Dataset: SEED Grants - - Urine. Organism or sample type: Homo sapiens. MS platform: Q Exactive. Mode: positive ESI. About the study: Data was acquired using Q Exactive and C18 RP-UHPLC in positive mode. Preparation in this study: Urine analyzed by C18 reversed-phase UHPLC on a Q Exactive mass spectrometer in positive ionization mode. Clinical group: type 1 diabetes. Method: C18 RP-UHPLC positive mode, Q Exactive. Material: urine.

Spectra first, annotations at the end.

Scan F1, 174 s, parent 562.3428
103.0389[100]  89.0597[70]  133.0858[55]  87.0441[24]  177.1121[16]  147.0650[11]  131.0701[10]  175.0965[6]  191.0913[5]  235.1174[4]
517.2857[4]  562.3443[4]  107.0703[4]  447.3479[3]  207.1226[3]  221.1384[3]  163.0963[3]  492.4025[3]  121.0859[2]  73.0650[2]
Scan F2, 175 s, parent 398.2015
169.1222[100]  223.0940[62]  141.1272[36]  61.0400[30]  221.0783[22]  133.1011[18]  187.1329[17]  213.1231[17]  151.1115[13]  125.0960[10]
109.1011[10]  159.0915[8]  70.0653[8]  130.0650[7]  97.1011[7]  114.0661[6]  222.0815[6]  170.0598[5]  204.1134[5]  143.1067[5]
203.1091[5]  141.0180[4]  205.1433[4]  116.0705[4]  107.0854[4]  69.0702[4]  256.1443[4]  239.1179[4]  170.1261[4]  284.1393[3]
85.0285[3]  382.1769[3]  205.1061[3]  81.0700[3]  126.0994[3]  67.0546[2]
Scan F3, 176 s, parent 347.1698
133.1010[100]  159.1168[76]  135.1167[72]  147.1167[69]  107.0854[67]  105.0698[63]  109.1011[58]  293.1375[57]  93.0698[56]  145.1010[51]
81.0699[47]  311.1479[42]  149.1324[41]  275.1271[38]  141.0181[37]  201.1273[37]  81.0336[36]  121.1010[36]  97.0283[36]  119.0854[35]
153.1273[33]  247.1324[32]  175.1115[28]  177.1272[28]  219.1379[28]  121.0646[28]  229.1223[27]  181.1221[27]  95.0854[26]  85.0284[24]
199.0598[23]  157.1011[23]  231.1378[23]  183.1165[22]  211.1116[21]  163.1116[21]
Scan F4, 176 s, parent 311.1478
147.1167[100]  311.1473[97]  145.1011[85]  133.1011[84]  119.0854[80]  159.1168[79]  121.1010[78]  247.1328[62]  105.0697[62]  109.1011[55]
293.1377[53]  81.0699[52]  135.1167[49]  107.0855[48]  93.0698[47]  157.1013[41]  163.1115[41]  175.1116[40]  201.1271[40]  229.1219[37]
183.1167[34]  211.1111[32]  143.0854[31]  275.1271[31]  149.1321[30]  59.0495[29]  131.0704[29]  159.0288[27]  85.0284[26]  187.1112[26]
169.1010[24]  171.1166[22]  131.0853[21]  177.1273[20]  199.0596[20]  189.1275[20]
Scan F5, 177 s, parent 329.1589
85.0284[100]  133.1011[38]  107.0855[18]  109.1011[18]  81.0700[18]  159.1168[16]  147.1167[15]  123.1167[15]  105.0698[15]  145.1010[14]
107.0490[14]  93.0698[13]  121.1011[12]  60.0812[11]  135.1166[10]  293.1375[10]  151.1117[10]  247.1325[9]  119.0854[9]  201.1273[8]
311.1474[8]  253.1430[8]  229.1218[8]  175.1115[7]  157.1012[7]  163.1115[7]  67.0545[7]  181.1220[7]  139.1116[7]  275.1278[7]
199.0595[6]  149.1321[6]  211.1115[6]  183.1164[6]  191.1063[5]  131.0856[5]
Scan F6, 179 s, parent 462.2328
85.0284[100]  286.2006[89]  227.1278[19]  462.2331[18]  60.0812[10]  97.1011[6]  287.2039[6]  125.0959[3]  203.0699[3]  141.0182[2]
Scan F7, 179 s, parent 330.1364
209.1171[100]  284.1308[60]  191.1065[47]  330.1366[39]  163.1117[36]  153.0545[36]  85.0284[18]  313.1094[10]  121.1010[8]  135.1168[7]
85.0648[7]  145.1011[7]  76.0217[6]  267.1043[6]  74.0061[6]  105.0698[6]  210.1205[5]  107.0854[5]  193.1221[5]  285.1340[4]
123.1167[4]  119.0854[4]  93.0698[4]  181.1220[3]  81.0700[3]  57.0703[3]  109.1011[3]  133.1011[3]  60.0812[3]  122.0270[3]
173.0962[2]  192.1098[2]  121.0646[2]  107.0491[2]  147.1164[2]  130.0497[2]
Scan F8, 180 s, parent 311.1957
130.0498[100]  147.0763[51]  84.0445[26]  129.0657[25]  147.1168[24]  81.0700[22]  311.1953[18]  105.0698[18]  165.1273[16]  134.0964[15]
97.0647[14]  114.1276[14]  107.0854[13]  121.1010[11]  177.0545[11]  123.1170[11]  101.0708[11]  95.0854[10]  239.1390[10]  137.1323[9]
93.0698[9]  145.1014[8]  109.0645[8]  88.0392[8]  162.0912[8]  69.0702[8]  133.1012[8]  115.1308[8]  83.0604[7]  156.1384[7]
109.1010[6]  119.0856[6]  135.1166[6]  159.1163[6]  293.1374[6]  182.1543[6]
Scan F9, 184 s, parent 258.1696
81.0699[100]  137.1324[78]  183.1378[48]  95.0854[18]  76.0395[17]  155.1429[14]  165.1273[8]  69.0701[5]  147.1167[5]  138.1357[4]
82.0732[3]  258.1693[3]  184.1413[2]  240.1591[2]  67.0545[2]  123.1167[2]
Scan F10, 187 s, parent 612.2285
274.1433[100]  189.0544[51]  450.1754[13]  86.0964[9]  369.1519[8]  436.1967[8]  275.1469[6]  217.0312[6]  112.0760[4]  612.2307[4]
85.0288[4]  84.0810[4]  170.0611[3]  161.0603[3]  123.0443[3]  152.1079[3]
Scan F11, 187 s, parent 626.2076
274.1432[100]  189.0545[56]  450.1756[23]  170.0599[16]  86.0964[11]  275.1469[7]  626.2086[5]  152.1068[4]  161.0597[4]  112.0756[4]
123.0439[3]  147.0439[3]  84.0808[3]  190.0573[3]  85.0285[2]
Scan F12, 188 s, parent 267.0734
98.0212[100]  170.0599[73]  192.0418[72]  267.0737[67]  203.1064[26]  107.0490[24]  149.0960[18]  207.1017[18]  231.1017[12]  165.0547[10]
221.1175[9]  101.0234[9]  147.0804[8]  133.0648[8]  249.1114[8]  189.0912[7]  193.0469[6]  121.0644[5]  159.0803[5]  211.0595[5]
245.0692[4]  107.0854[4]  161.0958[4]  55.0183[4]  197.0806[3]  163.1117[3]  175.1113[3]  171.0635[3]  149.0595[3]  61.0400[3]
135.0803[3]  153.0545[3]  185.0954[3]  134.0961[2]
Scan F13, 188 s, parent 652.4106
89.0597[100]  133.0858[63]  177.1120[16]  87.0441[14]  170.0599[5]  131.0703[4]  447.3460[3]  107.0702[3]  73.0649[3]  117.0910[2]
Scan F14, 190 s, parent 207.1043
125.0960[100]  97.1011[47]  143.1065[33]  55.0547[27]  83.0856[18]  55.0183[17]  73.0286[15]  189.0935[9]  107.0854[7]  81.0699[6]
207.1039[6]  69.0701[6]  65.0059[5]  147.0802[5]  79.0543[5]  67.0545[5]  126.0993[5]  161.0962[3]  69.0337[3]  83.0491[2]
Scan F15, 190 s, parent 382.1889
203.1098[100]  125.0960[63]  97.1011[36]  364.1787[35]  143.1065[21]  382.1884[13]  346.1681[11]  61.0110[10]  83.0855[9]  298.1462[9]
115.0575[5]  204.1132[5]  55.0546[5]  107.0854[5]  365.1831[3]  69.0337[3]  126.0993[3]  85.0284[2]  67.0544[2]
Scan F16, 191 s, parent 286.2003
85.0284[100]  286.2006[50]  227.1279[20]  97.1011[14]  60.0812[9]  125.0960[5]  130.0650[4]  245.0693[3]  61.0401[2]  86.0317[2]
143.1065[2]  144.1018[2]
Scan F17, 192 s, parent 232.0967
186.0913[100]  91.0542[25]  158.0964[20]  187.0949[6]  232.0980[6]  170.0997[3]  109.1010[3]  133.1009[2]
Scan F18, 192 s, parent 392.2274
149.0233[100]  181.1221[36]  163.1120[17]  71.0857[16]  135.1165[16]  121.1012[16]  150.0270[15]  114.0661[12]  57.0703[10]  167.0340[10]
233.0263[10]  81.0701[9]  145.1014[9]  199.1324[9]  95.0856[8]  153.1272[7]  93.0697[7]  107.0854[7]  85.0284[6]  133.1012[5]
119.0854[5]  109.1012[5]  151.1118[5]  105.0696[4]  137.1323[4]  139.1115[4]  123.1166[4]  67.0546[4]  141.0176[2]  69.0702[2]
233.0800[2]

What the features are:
F1 (562.3428): Likely formula C24H48O13 ([M+NH4]+, ion C24H52NO13+). Likely class: Carboxylic acids and derivatives.
Structure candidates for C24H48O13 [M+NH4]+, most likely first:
  CCOC(=O)COCCOCCOCCOCCOCCOCCOCCOCCOCCOCCO (in silico): 0.19
  COC(=O)CCOCCOCCOCCOCCOCCOCCOCCOCCOCCOCCO: 0.03
  not listed: 0.78
Annotated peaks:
  87.0441 C4H7O2+
  89.0597 C4H9O2+
  103.0389 C4H7O3+
  131.0701 C6H11O3+
  133.0858 C6H13O3+
  147.0650 C6H11O4+
  175.0965 C8H15O4+
  177.1121 C8H17O4+
  191.0913 C8H15O5+
  235.1174 C10H19O6+
  517.2857 C22H45O13+ (loss of C2H7N)
  562.3443 C24H52NO13+ precursor
F2 (398.2015): Likely formula C16H28O10 ([M+NH4]+, ion C16H32NO10+).
Annotated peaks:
  97.1011 C7H13+
  109.1011 C8H13+
  125.0960 C8H13O+
  133.1011 C10H13+
  141.0180 C6H5O4+
  141.1272 C9H17O+
  143.1067 C8H15O2+
  151.1115 C10H15O+
  169.1222 C10H17O2+
  170.0598 C11H8NO+
  187.1329 C10H19O3+
  205.1433 C10H21O4+ (loss of C6H11NO6)
F3 (347.1698): The ion is C16H27O8+. (p = 0.93).
Annotated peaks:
  81.0336 C5H5O+
  81.0699 C6H9+
  85.0284 C4H5O2+
  93.0698 C7H9+
  95.0854 C7H11+
  97.0283 C5H5O2+
  105.0698 C8H9+
  107.0854 C8H11+
  109.1011 C8H13+
  119.0854 C9H11+
  121.0646 C8H9O+
  121.1010 C9H13+
  133.1010 C10H13+
  135.1167 C10H15+
  141.0181 C6H5O4+
  145.1010 C11H13+
  147.1167 C11H15+
  149.1324 C11H17+ (loss of C5H10O8)
  153.1273 C10H17O+ (loss of C6H10O7)
  157.1011 C12H13+ (loss of C4H14O8)
  159.1168 C12H15+ (loss of C4H12O8)
  163.1116 C11H15O+ (loss of C5H12O7)
  175.1115 C12H15O+ (loss of C4H12O7)
  177.1272 C12H17O+ (loss of C4H10O7)
  181.1221 C11H17O2+ (loss of C5H10O6)
  183.1165 C14H15+ (loss of C2H12O8)
  199.0598 C9H11O5+ (loss of C7H16O3)
  201.1273 C14H17O+ (loss of C2H10O7)
  211.1116 C15H15O+ (loss of CH12O7)
  219.1379 C14H19O2+ (loss of C2H8O6)
  229.1223 C15H17O2+ (loss of CH10O6)
  231.1378 C15H19O2+ (loss of CH8O6)
  247.1324 C15H19O3+ (loss of CH8O5)
  275.1271 C16H19O4+ (loss of H8O4)
  293.1375 C16H21O5+ (loss of 3 H2O)
  311.1479 C16H23O6+ (loss of 2 H2O)
F4 (311.1478): Level 4: C16H23O6+. Possibly an in-source product of F3.
Annotated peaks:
  59.0495 C3H7O+
  81.0699 C6H9+
  85.0284 C4H5O2+
  93.0698 C7H9+
  105.0697 C8H9+
  107.0855 C8H11+
  109.1011 C8H13+
  119.0854 C9H11+ (loss of C7H12O6)
  121.1010 C9H13+ (loss of C7H10O6)
  131.0704 C6H11O3+ (loss of C10H12O3)
  131.0853 C10H11+ (loss of C6H12O6)
  133.1011 C10H13+ (loss of C6H10O6)
  135.1167 C10H15+ (loss of C6H8O6)
  143.0854 C11H11+ (loss of C5H12O6)
  145.1011 C11H13+ (loss of C5H10O6)
  147.1167 C11H15+ (loss of C5H8O6)
  149.1321 C11H17+ (loss of C5H6O6)
  157.1013 C12H13+ (loss of C4H10O6)
  159.0288 C6H7O5+ (loss of C10H16O)
  159.1168 C12H15+ (loss of C4H8O6)
  163.1115 C11H15O+ (loss of C5H8O5)
  169.1010 C13H13+ (loss of C3H10O6)
  171.1166 C13H15+ (loss of C3H8O6)
  175.1116 C12H15O+ (loss of C4H8O5)
  177.1273 C12H17O+ (loss of C4H6O5)
  183.1167 C14H15+ (loss of C2H8O6)
  187.1112 C13H15O+ (loss of C3H8O5)
  189.1275 C13H17O+ (loss of C3H6O5)
  199.0596 C9H11O5+ (loss of C7H12O)
  201.1271 C14H17O+ (loss of C2H6O5)
  211.1111 C15H15O+ (loss of CH8O5)
  229.1219 C15H17O2+ (loss of CH6O4)
  247.1328 C15H19O3+ (loss of CH2O2 + H2O)
  275.1271 C16H19O4+ (loss of 2 H2O)
  293.1377 C16H21O5+ (loss of H2O)
  311.1473 C16H23O6+ precursor
F5 (329.1589): The ion is C16H25O7+. (p = 0.98).
Annotated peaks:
  67.0545 C5H7+
  81.0700 C6H9+
  85.0284 C4H5O2+
  93.0698 C7H9+
  105.0698 C8H9+
  107.0490 C7H7O+
  107.0855 C8H11+
  109.1011 C8H13+
  119.0854 C9H11+
  121.1011 C9H13+
  123.1167 C9H15+
  131.0856 C10H11+ (loss of C6H14O7)
  133.1011 C10H13+ (loss of C6H12O7)
  135.1166 C10H15+ (loss of C6H10O7)
  139.1116 C9H15O+ (loss of C7H10O6)
  145.1010 C11H13+ (loss of C5H12O7)
  147.1167 C11H15+ (loss of C5H10O7)
  149.1321 C11H17+ (loss of C5H8O7)
  151.1117 C10H15O+ (loss of C6H10O6)
  157.1012 C12H13+ (loss of C4H12O7)
  159.1168 C12H15+ (loss of C4H10O7)
  163.1115 C11H15O+ (loss of C5H10O6)
  175.1115 C12H15O+ (loss of C4H10O6)
  181.1220 C11H17O2+ (loss of C5H8O5)
  183.1164 C14H15+ (loss of C2H10O7)
  191.1063 C12H15O2+ (loss of C4H10O5)
  199.0595 C9H11O5+ (loss of C7H14O2)
  201.1273 C14H17O+ (loss of C2H8O6)
  211.1115 C15H15O+ (loss of CH10O6)
  229.1218 C15H17O2+ (loss of CH8O5)
  247.1325 C15H19O3+ (loss of CH6O4)
  253.1430 C14H21O4+ (loss of C2H4O3)
  275.1278 C16H19O4+ (loss of 3 H2O)
  293.1375 C16H21O5+ (loss of 2 H2O)
F6 (462.2328): The ion is C21H36NO10+. Likely class: Fatty Acyls.
Annotated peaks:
  60.0812 C3H10N+
  85.0284 C4H5O2+
  97.1011 C7H13+
  227.1278 C12H19O4+
  286.2006 C15H28NO4+ (loss of C6H8O6)
  462.2331 C21H36NO10+ precursor
F7 (330.1364): Likely formula C15H23NO5S ([M+H]+, ion C15H24NO5S+). Likely class: Carboxylic acids and derivatives. (p = 0.87).
Annotated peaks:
  74.0061 C2H4NS+
  76.0217 C2H6NS+
  85.0284 C4H5O2+
  85.0648 C5H9O+
  93.0698 C7H9+
  105.0698 C8H9+
  107.0854 C8H11+
  119.0854 C9H11+
  121.1010 C9H13+
  123.1167 C9H15+
  135.1168 C10H15+ (loss of C5H9NO5S)
  145.1011 C11H13+ (loss of C4H11NO5S)
  153.0545 C8H9O3+ (loss of C7H15NO2S)
  163.1117 C11H15O+ (loss of C4H9NO4S)
  191.1065 C12H15O2+ (loss of C3H9NO3S)
  193.1221 C12H17O2+ (loss of C3H7NO3S)
  209.1171 C12H17O3+ (loss of C3H7NO2S)
  267.1043 C14H19O3S+ (loss of CH5NO2)
  284.1308 C14H22NO3S+ (loss of CH2O2)
  313.1094 C15H21O5S+ (loss of NH3)
  330.1366 C15H24NO5S+ precursor
F8 (311.1957): Likely formula C16H26N2O4 ([M+H]+, ion C16H27N2O4+). Likely class: Carboxylic acids and derivatives.
Annotated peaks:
  69.0702 C5H9+
  81.0700 C6H9+
  83.0604 C4H7N2+
  84.0445 C4H6NO+
  88.0392 C3H6NO2+
  93.0698 C7H9+
  95.0854 C7H11+
  97.0647 C6H9O+
  101.0708 C4H9N2O+
  105.0698 C8H9+
  107.0854 C8H11+
  109.0645 C7H9O+
  109.1010 C8H13+
  114.1276 C7H16N+ (loss of C9H11NO4)
  119.0856 C9H11+ (loss of C7H16N2O4)
  121.1010 C9H13+ (loss of C7H14N2O4)
  123.1170 C9H15+ (loss of C7H12N2O4)
  129.0657 C5H9N2O2+ (loss of C11H18O2)
  130.0498 C5H8NO3+ (loss of C11H19NO)
  133.1012 C10H13+ (loss of C6H14N2O4)
  134.0964 C9H12N+ (loss of C7H15NO4)
  135.1166 C10H15+ (loss of C6H12N2O4)
  137.1323 C10H17+ (loss of C6H10N2O4)
  145.1014 C11H13+ (loss of C5H14N2O4)
  147.0763 C5H11N2O3+ (loss of C11H16O)
  147.1168 C11H15+ (loss of C5H12N2O4)
  156.1384 C9H18NO+ (loss of C7H9NO3)
  159.1163 C12H15+ (loss of C4H12N2O4)
  162.0912 C10H12NO+ (loss of C6H15NO3)
  165.1273 C11H17O+ (loss of C5H10N2O3)
  182.1543 C11H20NO+ (loss of C5H7NO3)
  239.1390 C12H19N2O3+ (loss of C4H8O)
  311.1953 C16H27N2O4+ precursor
F9 (258.1696): Likely formula C13H23NO4 ([M+H]+, ion C13H24NO4+). Likely class: Carboxylic acids and derivatives.
Annotated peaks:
  69.0701 C5H9+ (loss of C8H15NO4)
  76.0395 C2H6NO2+ (loss of C11H18O2)
  81.0699 C6H9+ (loss of C7H15NO4)
  95.0854 C7H11+ (loss of C6H13NO4)
  137.1324 C10H17+ (loss of C3H7NO4)
  147.1167 C11H15+ (loss of C2H9NO4)
  155.1429 C10H19O+ (loss of C3H5NO3)
  165.1273 C11H17O+ (loss of C2H7NO3)
  183.1378 C11H19O2+ (loss of C2H5NO2)
  258.1693 C13H24NO4+ precursor
F10 (612.2285): Likely formula C28H37NO14 ([M+H]+, ion C28H38NO14+).
Annotated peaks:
  86.0964 C5H12N+
  112.0760 C6H10NO+
  189.0544 C11H9O3+
  274.1433 C16H20NO3+
  436.1967 C22H30NO8+ (loss of C6H8O6)
  450.1754 C22H28NO9+ (loss of C6H10O5)
  612.2307 C28H38NO14+ precursor
F11 (626.2076): Likely formula C28H35NO15 ([M+H]+, ion C28H36NO15+).
Annotated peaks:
  86.0964 C5H12N+
  152.1068 C9H14NO+
  161.0597 C10H9O2+
  170.0599 C11H8NO+
  189.0545 C11H9O3+
  274.1432 C16H20NO3+
  450.1756 C22H28NO9+ (loss of C6H8O6)
  626.2086 C28H36NO15+ precursor
F12 (267.0734): Likely formula C13H12N2O3 ([M+Na]+, ion C13H12N2NaO3+). (p = 0.96).
Structure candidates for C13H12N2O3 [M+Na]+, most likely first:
  Indolyl-3-acryloylglycine, O=C(O)CNC(=O)C=Cc1c[nH]c2ccccc12: 0.18
  2-[3-(1H-indol-2-yl)prop-2-enoylamino]acetic acid, O=C(O)CNC(=O)C=Cc1cc2ccccc2[nH]1: 0.18
  not listed: 0.64
Annotated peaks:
  98.0212 C2H5NNaO2+ (loss of C11H7NO)
  101.0234 C4H5O3+ (loss of C9H7N2Na)
  107.0490 C7H7O+ (loss of C6H5N2NaO2)
  121.0644 C8H9O+ (loss of C5H3N2NaO2)
  133.0648 C9H9O+ (loss of C4H3N2NaO2)
  147.0804 C10H11O+ (loss of C3HN2NaO2)
  159.0803 C11H11O+ (loss of C2HN2NaO2)
  165.0547 C9H9O3+ (loss of C4H3N2Na)
  170.0599 C11H8NO+ (loss of C2H4NNaO2)
  192.0418 C11H7NNaO+ (loss of C2H5NO2)
  267.0737 C13H12N2NaO3+ precursor
F13 (652.4106): [M+NH4]+ of C28H58O15. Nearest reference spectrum HO-PEG14-OH, OCCOCCOCCOCCOCCOCCOCCOCCOCCOCCOCCOCCOCCOCCO; the fit is partial, so an isomer is as likely.
Annotated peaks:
  73.0649 C4H9O+
  87.0441 C4H7O2+
  89.0597 C4H9O2+
  117.0910 C6H13O2+
  131.0703 C6H11O3+
  133.0858 C6H13O3+
  177.1120 C8H17O4+
F14 (207.1043): The ion is C9H19O3S+.
Annotated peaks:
  55.0183 C3H3O+ (loss of C6H16O2S)
  55.0547 C4H7+ (loss of C5H12O3S)
  65.0059 CH5OS+ (loss of C8H14O2)
  67.0545 C5H7+ (loss of C4H12O3S)
  69.0701 C5H9+ (loss of C4H10O3S)
  73.0286 C3H5O2+ (loss of C6H14OS)
  79.0543 C6H7+ (loss of C3H12O3S)
  81.0699 C6H9+ (loss of C3H10O3S)
  83.0856 C6H11+ (loss of C3H8O3S)
  97.1011 C7H13+ (loss of C2H6O3S)
  107.0854 C8H11+ (loss of CH8O3S)
  125.0960 C8H13O+ (loss of CH6O2S)
  143.1065 C8H15O2+ (loss of CH4OS)
  189.0935 C9H17O2S+ (loss of H2O)
  207.1039 C9H19O3S+ precursor
F15 (382.1889): Tentative composition C16H32NO7S+.
Annotated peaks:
  55.0546 C4H7+
  61.0110 C2H5S+
  83.0855 C6H11+
  97.1011 C7H13+
  107.0854 C8H11+
  115.0575 C6H11S+
  125.0960 C8H13O+
  143.1065 C8H15O2+
  203.1098 C10H19O2S+ (loss of C6H13NO5)
  298.1462 C15H24NO3S+ (loss of CH8O4)
  346.1681 C16H28NO5S+ (loss of 2 H2O)
  364.1787 C16H30NO6S+ (loss of H2O)
  382.1884 C16H32NO7S+ precursor
F16 (286.2003): Tentative composition C15H28NO4+. Likely class: Fatty Acyls. (p = 0.82).
Annotated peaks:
  60.0812 C3H10N+
  85.0284 C4H5O2+
  97.1011 C7H13+ (loss of C8H15NO4)
  125.0960 C8H13O+ (loss of C7H15NO3)
  227.1279 C12H19O4+ (loss of C3H9N)
  286.2006 C15H28NO4+ precursor
F17 (232.0967): Likely formula C13H13NO3 ([M+H]+, ion C13H14NO3+).
Annotated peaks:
  91.0542 C7H7+ (loss of C6H7NO3)
  158.0964 C11H12N+ (loss of C2H2O3)
  186.0913 C12H12NO+ (loss of CH2O2)
  232.0980 C13H14NO3+ precursor
F18 (392.2274): Likely formula C18H30O8 ([M+NH4]+, ion C18H34NO8+).
Annotated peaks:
  57.0703 C4H9+
  71.0857 C5H11+
  81.0701 C6H9+
  85.0284 C4H5O2+
  93.0697 C7H9+
  95.0856 C7H11+
  105.0696 C8H9+
  107.0854 C8H11+
  109.1012 C8H13+
  119.0854 C9H11+
  121.1012 C9H13+
  133.1012 C10H13+
  135.1165 C10H15+
  137.1323 C10H17+
  145.1014 C11H13+
  149.0233 C8H5O3+
  151.1118 C10H15O+
  153.1272 C10H17O+
  163.1120 C11H15O+
  167.0340 C8H7O4+
  181.1221 C11H17O2+
  199.1324 C11H19O3+ (loss of C7H15NO5)
